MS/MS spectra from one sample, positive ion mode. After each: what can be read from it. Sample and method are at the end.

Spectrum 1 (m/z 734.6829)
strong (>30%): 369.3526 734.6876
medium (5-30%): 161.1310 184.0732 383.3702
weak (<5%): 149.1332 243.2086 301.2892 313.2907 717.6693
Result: cholesteryl ester; CE 23:3; C50H84O2; [M+NH4]+. The chain is known only by its carbons and double bonds. tR 11.2 min.
Annotated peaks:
369.3526: C27H45+
734.6876: C50H88NO2+ (precursor)

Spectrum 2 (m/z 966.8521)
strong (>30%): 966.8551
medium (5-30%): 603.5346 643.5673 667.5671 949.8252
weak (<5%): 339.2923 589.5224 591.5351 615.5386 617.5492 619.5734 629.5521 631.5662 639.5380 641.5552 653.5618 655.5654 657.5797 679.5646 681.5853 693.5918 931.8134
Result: The ion is C62H112NO6+. tR 10.7 min.
Annotated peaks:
339.2923: C24H37N+•
591.5351: C38H71O4+
603.5346: C39H71O4+
615.5386: C40H71O4+
617.5492: C40H73O4+
629.5521: C41H73O4+
631.5662: C41H75O4+
639.5380: C42H71O4+
643.5673: C42H75O4+
655.5654: C43H75O4+
657.5797: C43H77O4+
667.5671: C44H75O4+
679.5646: C45H75O4+
681.5853: C45H77O4+
693.5918: C42H79NO6+•
931.8134: C62H107O5+ loss of H2O + NH3
949.8252: C62H109O6+ loss of NH3
966.8551: C62H112NO6+ (precursor)

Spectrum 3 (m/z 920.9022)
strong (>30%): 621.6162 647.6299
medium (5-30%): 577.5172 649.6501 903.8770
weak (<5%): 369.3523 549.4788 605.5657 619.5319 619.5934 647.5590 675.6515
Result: Best ion formula, uncertain: C59H118NO5+. tR 11.8 min.
Annotated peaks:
621.6162: C41H81O3+
647.6299: C43H83O3+
649.6501: C43H85O3+
903.8770: C59H115O5+ loss of NH3

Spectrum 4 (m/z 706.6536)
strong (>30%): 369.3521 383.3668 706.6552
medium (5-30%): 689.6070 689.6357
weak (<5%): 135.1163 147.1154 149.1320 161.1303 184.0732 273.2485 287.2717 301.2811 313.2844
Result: cholesteryl ester; CE 21:3; C48H80O2; [M+NH4]+. The chain is known only by its carbons and double bonds. tR 10.9 min.
Annotated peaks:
369.3521: C27H45+
383.3668: C28H47+
706.6552: C48H84NO2+ (precursor)

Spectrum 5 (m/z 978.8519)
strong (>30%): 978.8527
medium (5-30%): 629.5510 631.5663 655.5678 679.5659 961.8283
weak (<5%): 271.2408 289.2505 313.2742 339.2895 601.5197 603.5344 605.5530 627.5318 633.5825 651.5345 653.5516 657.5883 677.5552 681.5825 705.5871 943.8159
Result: triacylglycerol; TG 60:7; C63H108O6; [M+NH4]+. Only the total of carbons and double bonds is known. tR 10.7 min.
Annotated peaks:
271.2408: C20H31+
313.2742: C19H37O3+
339.2895: C21H39O3+
601.5197: C39H69O4+
603.5344: C39H71O4+
627.5318: C41H71O4+
629.5510: C41H73O4+
631.5663: C41H75O4+
633.5825: C41H77O4+
651.5345: C43H71O4+
653.5516: C43H73O4+
655.5678: C43H75O4+
677.5552: C45H73O4+
679.5659: C45H75O4+
681.5825: C45H77O4+
943.8159: C63H107O5+ loss of H2O + NH3
961.8283: C63H109O6+ loss of NH3
978.8527: C63H112NO6+ (precursor)

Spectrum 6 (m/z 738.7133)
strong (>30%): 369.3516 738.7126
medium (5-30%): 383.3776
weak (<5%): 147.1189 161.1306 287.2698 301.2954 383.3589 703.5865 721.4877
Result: Fragments are those of a cholesteryl ester. Mass fits CE 23:1, C50H88O2, as [M+NH4]+. Double-bond position and branching are not determined. tR 11.8 min.
Annotated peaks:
369.3516: C27H45+
738.7126: C50H92NO2+ (precursor)

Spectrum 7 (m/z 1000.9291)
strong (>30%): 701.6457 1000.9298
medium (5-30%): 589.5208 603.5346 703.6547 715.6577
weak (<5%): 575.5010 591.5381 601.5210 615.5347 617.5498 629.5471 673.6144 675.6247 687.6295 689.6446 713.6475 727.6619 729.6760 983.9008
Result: Lipid: TG 61:3 (C64H118O6, [M+NH4]+). Only the total of carbons and double bonds is known. tR 11.4 min.
Annotated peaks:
575.5010: C37H67O4+
589.5208: C38H69O4+
601.5210: C39H69O4+
603.5346: C39H71O4+
615.5347: C40H71O4+
617.5498: C40H73O4+
675.6247: C44H83O4+
687.6295: C45H83O4+
689.6446: C45H85O4+
701.6457: C46H85O4+
715.6577: C47H87O4+
727.6619: C48H87O4+
729.6760: C48H89O4+
983.9008: C64H119O6+ loss of NH3
1000.9298: C64H122NO6+ (precursor)

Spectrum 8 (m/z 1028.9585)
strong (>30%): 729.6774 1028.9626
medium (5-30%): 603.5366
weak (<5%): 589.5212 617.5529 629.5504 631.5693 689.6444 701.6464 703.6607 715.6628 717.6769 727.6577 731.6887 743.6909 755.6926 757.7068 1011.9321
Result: C66H126NO6+; most likely C66H122O6 as [M+NH4]+. No structure assigned. tR 11.7 min.
Annotated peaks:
603.5366: C39H71O4+
617.5529: C40H73O4+
629.5504: C41H73O4+
631.5693: C41H75O4+
701.6464: C46H85O4+
703.6607: C46H87O4+
715.6628: C47H87O4+
729.6774: C48H89O4+
743.6909: C49H91O4+
1011.9321: C66H123O6+ loss of NH3
1028.9626: C66H126NO6+ (precursor)

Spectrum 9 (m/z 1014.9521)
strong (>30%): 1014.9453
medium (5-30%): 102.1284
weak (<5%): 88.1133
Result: The ion is C65H124NO6+. tR 10.9 min.

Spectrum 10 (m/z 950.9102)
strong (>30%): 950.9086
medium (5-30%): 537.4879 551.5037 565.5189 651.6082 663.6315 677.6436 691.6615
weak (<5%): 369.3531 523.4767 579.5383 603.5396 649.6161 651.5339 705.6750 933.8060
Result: triacylglycerol; TG 57:0; C60H116O6; [M+NH4]+. Sum composition; the individual chains are not resolved. tR 11.7 min.
Annotated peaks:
369.3531: C27H45+
537.4879: C34H65O4+
551.5037: C35H67O4+
565.5189: C36H69O4+
579.5383: C37H71O4+
649.6161: C42H81O4+
663.6315: C43H83O4+
677.6436: C44H85O4+
691.6615: C45H87O4+
705.6750: C46H89O4+
950.9086: C60H120NO6+ (precursor)

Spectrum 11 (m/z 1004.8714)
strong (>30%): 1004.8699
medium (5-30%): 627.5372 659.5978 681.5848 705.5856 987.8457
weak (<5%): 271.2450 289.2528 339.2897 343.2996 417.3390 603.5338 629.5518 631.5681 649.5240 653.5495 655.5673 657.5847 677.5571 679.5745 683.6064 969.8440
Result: Level 3: TG 62:8 | C65H110O6 | [M+NH4]+. Only the total of carbons and double bonds is known. tR 10.7 min.
Annotated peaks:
289.2528: C20H33O+
339.2897: C21H39O3+
343.2996: C24H39O+
603.5338: C39H71O4+
627.5372: C41H71O4+
629.5518: C41H73O4+
631.5681: C41H75O4+
653.5495: C43H73O4+
655.5673: C43H75O4+
659.5978: C43H79O4+
679.5745: C41H77NO6+•
681.5848: C45H77O4+
705.5856: C47H77O4+
1004.8699: C65H114NO6+ (precursor)

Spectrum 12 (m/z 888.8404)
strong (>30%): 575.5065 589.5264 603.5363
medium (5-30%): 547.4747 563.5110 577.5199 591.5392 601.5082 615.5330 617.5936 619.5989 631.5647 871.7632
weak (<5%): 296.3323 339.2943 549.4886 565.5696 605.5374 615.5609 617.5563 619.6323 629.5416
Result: C57H110NO5+; most likely C57H106O5 as [M+NH4]+. No structure assigned. tR 11.2 min.
Annotated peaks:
296.3323: C20H42N+
547.4747: C35H63O4+
575.5065: C37H67O4+
577.5199: C37H69O4+
603.5363: C39H71O4+
619.5989: C41H79O3+
631.5647: C41H75O4+

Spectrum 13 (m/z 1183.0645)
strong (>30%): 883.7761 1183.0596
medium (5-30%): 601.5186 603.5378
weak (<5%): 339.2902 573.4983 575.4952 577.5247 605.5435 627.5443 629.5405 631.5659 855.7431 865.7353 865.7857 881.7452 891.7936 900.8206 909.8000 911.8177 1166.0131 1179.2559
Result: C75H140NO8+; most likely C75H136O8 as [M+NH4]+. No structure assigned. tR 11.4 min.
Annotated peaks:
865.7857: C54H105O7+
883.7761: C57H103O6+
900.8206: C54H110NO8+
1183.0596: C75H140NO8+ (precursor)

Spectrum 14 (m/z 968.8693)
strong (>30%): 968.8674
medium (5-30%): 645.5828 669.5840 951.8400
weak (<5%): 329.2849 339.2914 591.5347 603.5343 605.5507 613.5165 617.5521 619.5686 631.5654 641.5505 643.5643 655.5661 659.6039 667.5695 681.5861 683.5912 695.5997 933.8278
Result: triacylglycerol; TG 59:5; C62H110O6; [M+NH4]+. Only the total of carbons and double bonds is known. tR 10.9 min.
Annotated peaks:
329.2849: C23H37O+
591.5347: C38H71O4+
603.5343: C39H71O4+
605.5507: C39H73O4+
613.5165: C40H69O4+
617.5521: C40H73O4+
631.5654: C41H75O4+
641.5505: C42H73O4+
643.5643: C42H75O4+
645.5828: C42H77O4+
655.5661: C43H75O4+
667.5695: C44H75O4+
669.5840: C44H77O4+
681.5861: C45H77O4+
695.5997: C46H79O4+
933.8278: C62H109O5+ loss of H2O + NH3
951.8400: C62H111O6+ loss of NH3
968.8674: C62H114NO6+ (precursor)

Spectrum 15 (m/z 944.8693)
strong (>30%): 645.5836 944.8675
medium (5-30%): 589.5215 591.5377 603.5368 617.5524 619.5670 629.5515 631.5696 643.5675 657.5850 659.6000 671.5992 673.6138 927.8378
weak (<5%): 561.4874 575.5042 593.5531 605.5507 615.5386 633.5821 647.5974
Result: Level 3: TG 57:3 | C60H110O6 | [M+NH4]+. tR 11.0 min.
Annotated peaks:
561.4874: C36H65O4+
575.5042: C37H67O4+
589.5215: C38H69O4+
591.5377: C38H71O4+
593.5531: C38H73O4+
603.5368: C39H71O4+
605.5507: C39H73O4+
615.5386: C40H71O4+
617.5524: C40H73O4+
619.5670: C40H75O4+
629.5515: C41H73O4+
631.5696: C41H75O4+
633.5821: C41H77O4+
643.5675: C42H75O4+
645.5836: C42H77O4+
647.5974: C42H79O4+
657.5850: C43H77O4+
659.6000: C43H79O4+
671.5992: C44H79O4+
673.6138: C44H81O4+
927.8378: C60H111O6+ loss of NH3
944.8675: C60H114NO6+ (precursor)

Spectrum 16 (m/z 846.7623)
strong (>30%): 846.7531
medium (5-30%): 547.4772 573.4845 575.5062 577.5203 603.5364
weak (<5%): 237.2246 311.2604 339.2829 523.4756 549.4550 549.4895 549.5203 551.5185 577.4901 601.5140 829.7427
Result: The ion is C53H100NO6+. tR 11.7 min.
Annotated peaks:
523.4756: C33H63O4+
549.4895: C35H65O4+
573.4845: C37H65O4+
575.5062: C37H67O4+
577.5203: C37H69O4+
603.5364: C39H71O4+
846.7531: C53H100NO6+ (precursor)

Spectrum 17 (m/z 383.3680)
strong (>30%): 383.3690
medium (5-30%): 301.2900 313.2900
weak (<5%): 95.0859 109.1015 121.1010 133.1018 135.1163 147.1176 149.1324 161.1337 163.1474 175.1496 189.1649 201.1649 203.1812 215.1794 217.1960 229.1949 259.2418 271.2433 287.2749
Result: The ion is C28H47+. tR 11.0 min.
Annotated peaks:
95.0859: C7H11+
109.1015: C8H13+
121.1010: C9H13+
133.1018: C10H13+
135.1163: C10H15+
147.1176: C11H15+
149.1324: C11H17+
163.1474: C12H19+
189.1649: C14H21+ loss of C14H26
201.1649: C15H21+ loss of C13H26
215.1794: C16H23+ loss of C12H24
217.1960: C16H25+ loss of C12H22
229.1949: C17H25+ loss of C11H22
259.2418: C19H31+ loss of C9H16
271.2433: C20H31+ loss of C8H16
287.2749: C21H35+ loss of C7H12
301.2900: C22H37+ loss of C6H10
313.2900: C23H37+ loss of C5H10
383.3690: C28H47+ (precursor)

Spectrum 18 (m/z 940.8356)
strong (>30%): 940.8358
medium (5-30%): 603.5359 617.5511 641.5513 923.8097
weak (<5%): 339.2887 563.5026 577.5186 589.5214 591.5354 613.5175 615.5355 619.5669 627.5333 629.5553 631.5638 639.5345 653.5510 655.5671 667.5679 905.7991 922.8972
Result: [M+NH4]+ of TG 57:5, C60H106O6 (rule-based lipid annotation). Sum composition; the individual chains are not resolved. tR 10.7 min.
Annotated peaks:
339.2887: C21H39O3+
563.5026: C36H67O4+
577.5186: C37H69O4+
589.5214: C38H69O4+
591.5354: C38H71O4+
603.5359: C39H71O4+
613.5175: C40H69O4+
615.5355: C40H71O4+
617.5511: C40H73O4+
619.5669: C40H75O4+
627.5333: C41H71O4+
631.5638: C41H75O4+
639.5345: C42H71O4+
641.5513: C42H73O4+
653.5510: C43H73O4+
655.5671: C43H75O4+
667.5679: C44H75O4+
905.7991: C60H105O5+ loss of H2O + NH3
923.8097: C60H107O6+ loss of NH3
940.8358: C60H110NO6+ (precursor)

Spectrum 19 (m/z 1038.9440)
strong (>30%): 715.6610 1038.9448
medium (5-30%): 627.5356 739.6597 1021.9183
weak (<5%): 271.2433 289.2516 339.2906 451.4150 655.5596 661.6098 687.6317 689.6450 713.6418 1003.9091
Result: Best ion formula, uncertain: C67H124NO6+. tR 11.4 min.
Annotated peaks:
271.2433: C20H31+
289.2516: C20H33O+
339.2906: C21H39O3+
451.4150: C29H55O3+
627.5356: C41H71O4+
687.6317: C45H83O4+
715.6610: C47H87O4+
739.6597: C49H87O4+
1003.9091: C67H119O5+ loss of H2O + NH3
1021.9183: C67H121O6+ loss of NH3
1038.9448: C67H124NO6+ (precursor)

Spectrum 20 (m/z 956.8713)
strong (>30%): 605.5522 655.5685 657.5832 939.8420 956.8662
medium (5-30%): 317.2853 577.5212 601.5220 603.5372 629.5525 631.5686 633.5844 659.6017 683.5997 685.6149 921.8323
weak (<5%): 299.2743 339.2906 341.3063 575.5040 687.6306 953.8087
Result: [M+NH4]+ of TG 58:4, C61H110O6 (rule-based lipid annotation). tR 10.9 min.
Annotated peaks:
299.2743: C22H35+
317.2853: C22H37O+
339.2906: C21H39O3+
341.3063: C21H41O3+
575.5040: C37H67O4+
577.5212: C37H69O4+
601.5220: C39H69O4+
603.5372: C39H71O4+
605.5522: C39H73O4+
629.5525: C41H73O4+
631.5686: C41H75O4+
633.5844: C41H77O4+
655.5685: C43H75O4+
657.5832: C43H77O4+
659.6017: C43H79O4+
683.5997: C45H79O4+
685.6149: C45H81O4+
687.6306: C45H83O4+
921.8323: C61H109O5+ loss of H2O + NH3
939.8420: C61H111O6+ loss of NH3
956.8662: C61H114NO6+ (precursor)

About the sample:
Sample metadata: run type: pooled QC; method: positive mode QTOF
Data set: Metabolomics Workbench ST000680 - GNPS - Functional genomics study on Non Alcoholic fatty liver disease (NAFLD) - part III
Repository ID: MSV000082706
